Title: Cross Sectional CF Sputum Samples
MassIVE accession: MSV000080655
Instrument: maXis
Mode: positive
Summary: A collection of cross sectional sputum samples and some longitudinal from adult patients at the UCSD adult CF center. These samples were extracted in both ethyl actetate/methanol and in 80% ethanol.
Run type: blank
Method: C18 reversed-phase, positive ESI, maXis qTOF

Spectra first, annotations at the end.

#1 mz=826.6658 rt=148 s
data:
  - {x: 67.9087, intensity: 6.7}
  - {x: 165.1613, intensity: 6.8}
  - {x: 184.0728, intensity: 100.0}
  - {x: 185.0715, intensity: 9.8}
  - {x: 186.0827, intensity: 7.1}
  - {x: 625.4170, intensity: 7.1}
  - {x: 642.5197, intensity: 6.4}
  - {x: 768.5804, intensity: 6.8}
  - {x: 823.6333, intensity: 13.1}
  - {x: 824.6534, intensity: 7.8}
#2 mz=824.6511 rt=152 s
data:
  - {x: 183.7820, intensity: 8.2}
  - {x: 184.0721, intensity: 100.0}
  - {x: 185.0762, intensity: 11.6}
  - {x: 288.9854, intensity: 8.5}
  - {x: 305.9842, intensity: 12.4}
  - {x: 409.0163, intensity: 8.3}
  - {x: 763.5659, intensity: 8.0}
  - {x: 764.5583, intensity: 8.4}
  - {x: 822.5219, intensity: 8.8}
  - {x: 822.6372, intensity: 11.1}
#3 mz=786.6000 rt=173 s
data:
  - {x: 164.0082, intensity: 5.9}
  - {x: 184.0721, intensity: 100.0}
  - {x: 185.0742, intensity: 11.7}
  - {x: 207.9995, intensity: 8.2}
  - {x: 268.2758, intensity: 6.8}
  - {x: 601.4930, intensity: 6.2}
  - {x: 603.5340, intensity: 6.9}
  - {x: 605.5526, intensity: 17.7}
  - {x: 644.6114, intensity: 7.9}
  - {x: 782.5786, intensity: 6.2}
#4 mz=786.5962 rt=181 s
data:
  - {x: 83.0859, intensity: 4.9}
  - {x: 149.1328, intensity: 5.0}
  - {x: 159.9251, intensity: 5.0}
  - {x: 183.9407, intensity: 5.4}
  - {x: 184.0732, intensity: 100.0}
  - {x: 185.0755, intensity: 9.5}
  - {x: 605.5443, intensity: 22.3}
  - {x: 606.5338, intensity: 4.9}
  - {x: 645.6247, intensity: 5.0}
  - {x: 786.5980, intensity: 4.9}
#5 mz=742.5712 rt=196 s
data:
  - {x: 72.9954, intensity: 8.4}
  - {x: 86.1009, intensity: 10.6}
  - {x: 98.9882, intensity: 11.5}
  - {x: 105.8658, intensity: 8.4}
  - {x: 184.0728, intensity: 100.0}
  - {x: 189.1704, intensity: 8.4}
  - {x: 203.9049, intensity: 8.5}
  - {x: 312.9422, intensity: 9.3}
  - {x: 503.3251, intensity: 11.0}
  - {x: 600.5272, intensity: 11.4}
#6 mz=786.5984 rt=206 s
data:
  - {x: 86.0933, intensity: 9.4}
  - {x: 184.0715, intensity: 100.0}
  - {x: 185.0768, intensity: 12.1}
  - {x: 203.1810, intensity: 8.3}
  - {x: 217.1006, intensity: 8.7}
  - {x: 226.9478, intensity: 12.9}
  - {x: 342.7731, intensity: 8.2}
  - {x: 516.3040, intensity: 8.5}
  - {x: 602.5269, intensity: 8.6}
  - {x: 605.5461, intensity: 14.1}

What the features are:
1 (826.6658): [M+H]+ of PC O-40:3, C48H92NO7P (rule-based lipid annotation).
Fragment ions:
- 642.5197 = C37H73NO5P+
- 184.0728 = C5H15NO4P+
2 (824.6511): [M+H]+ of PC O-40:4, C48H90NO7P (rule-based lipid annotation). Sum composition; the individual chains are not resolved.
Fragment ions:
- 184.0721 = C5H15NO4P+
3 (786.6000): phosphatidylcholine; PC 36:2; C44H84NO8P; [M+H]+.
Fragment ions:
- 603.5340 = C39H71O4+
- 601.4930 = C35H70O5P+
- 207.9995 = C5H7NO6P+
- 184.0721 = C5H15NO4P+
4 (786.5962): PC 36:2, C44H84NO8P, [M+H]+; phosphatidylcholine by its class-specific fragments. Sum composition; the individual chains are not resolved.
Fragment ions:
- 786.5980 = C44H85NO8P+ (precursor)
- 184.0732 = C5H15NO4P+
- 149.1328 = C11H17+
- 83.0859 = C6H11+
5 (742.5712): ether phosphatidylcholine; PC O-34:3; C42H80NO7P; [M+H]+. Only the total of carbons and double bonds is known.
Fragment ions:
- 184.0728 = C5H15NO4P+
6 (786.5984): Lipid: PC 36:2 (C44H84NO8P, [M+H]+). Only the total of carbons and double bonds is known.
Fragment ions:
- 217.1006 = C17H13+
